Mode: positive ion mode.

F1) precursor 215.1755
low [<10%]: 156.1385 [C9H18NO+]	158.9721	176.9822	194.9930
mid [10-50%]: 59.0613 [C2H7N2+]	85.0403 [C3H5N2O+]	88.0765 [C4H10NO+]	153.1388 [C9H17N2+]	154.1211	155.1545 [C9H19N2+]	175.9999
high [>50%]: 114.0917 [C6H12NO+]	155.1176 [C8H15N2O+]	215.1756 [C11H23N2O2+ (precursor)]
What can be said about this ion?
Ion C11H23N2O2+, likely [M+H]+ of C11H22N2O2; structure open. Confidence 0.92. tR 754 s. CE 30.
Chance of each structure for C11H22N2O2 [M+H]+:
  CC(=O)CC(C)NCCCCNC(C)=O 11%
  N-(4-acetamidobutyl)pentanamide, CCCCC(=O)NCCCCNC(C)=O (in silico) 6%
  other 83%

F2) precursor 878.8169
mid [10-50%]: 83.0864 [C6H11+]	121.1006	145.0084	220.9720	347.2781	423.2999	565.1137	734.5035
high [>50%]: 71.0862 [C5H11+]	81.0705 [C6H9+]	85.1017 [C6H13+]	95.0861 [C7H11+]	577.5201 [C37H69O4+]	579.5323
What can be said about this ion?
Ion formula probably C55H108NO6+. tR 723 s. CE 30.

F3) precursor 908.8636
mid [10-50%]: 92.0765	120.8982	258.7300	366.6719	574.0521	683.7348
high [>50%]: 71.0864 [C5H11+]	81.0705 [C6H9+]	85.1018 [C6H13+]	95.0860 [C7H11+]	97.1014 [C7H13+]	109.1018 [C8H13+]	607.5621	635.5939
Best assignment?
Composition C57H114NO6+; not identified further. Confidence 0.98. tR 737 s. CE 30.

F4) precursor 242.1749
low [<10%]: 95.0857 [C7H11+]	98.9761	119.1117	179.1439 [C12H19O+]	240.2328
mid [10-50%]: 59.0500 [C3H7O+]	92.0793	101.0969 [C6H13O+]	103.0758 [C5H11O2+]	207.1391 [C13H19O2+]	224.1650 [C13H22NO2+]	225.1482	242.1734 [C13H24NO3+ (precursor)]
high [>50%]: 102.1282
What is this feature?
Ion formula probably C13H24NO3+. Confidence 0.66. tR 744 s. CE 30.

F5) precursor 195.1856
low [<10%]: 55.0552 [C4H7+]	58.0659 [C3H8N+]	81.0706 [C6H9+]	93.0374	138.1279 [C9H16N+]	141.1383 [C8H17N2+]
mid [10-50%]: 83.0862 [C6H11+]	155.1541 [C9H19N2+]	156.1384	195.1849 [C12H23N2+ (precursor)]
high [>50%]: 71.0863 [C5H11+]	98.0969 [C6H12N+]	100.1126 [C6H14N+]	127.1231 [C7H15N2+]
Annotation?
Composition C12H23N2+; not identified further. Confidence 0.96. tR 762 s. CE 30.

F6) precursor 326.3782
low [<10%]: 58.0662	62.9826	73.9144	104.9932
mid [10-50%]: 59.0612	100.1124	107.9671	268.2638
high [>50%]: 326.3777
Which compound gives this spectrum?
No annotation. tR 805 s. CE 30.

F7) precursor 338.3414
mid [10-50%]: 55.0362	69.0708 [C5H9+]	97.1020 [C7H13+]	179.9740
high [>50%]: 57.0708 [C4H9+]	59.0613	71.0863 [C5H11+]	83.0862 [C6H11+]	95.0862 [C7H11+]	121.1011 [C9H13+]	123.1174 [C9H15+]
Which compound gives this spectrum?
Composition C22H44NO+; not identified further. Confidence 1.00. tR 764 s. CE 30.

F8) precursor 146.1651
low [<10%]: 62.0609	73.0850	75.0925 [C3H11N2+]	87.0812
mid [10-50%]: 58.0660 [C3H8N+]	88.1127 [C5H14N+]	100.1126 [C6H14N+]	102.1282 [C6H16N+]	112.1124	129.1388 [C7H17N2+]	146.1654 [C7H20N3+ (precursor)]
high [>50%]: 72.0816 [C4H10N+]	86.0971 [C5H12N+]	104.1074
What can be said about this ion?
Ion C7H20N3+, likely [M+H]+ of C7H19N3; structure open. Confidence 0.97. tR 814 s. CE 30.
Chance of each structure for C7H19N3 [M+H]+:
  spermidine, NCCCCNCCCN 49%
  other 51%

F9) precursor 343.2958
low [<10%]: 80.9484	81.0431	89.1116	92.0753	92.0803	130.8411
mid [10-50%]: 59.0613 [C2H7N2+]	104.9924	241.2355
high [>50%]: 240.2323 [C15H30NO+]
What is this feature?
Composition C19H39N2O3+; not identified further. Confidence 0.93. tR 804 s. CE 30.

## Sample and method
Organism: Homo sapiens
Mass spectrometer: Thermo Q Exactive Orbitrap
Sample: material: cultured cells; strain: mobilized peripheral blood CD34+ cells; group: mPB-CD34+; chromatography: Reversed phase; ACQUITY UPLC HSS T3 (150 x 2.1mm,1.8um)
Project: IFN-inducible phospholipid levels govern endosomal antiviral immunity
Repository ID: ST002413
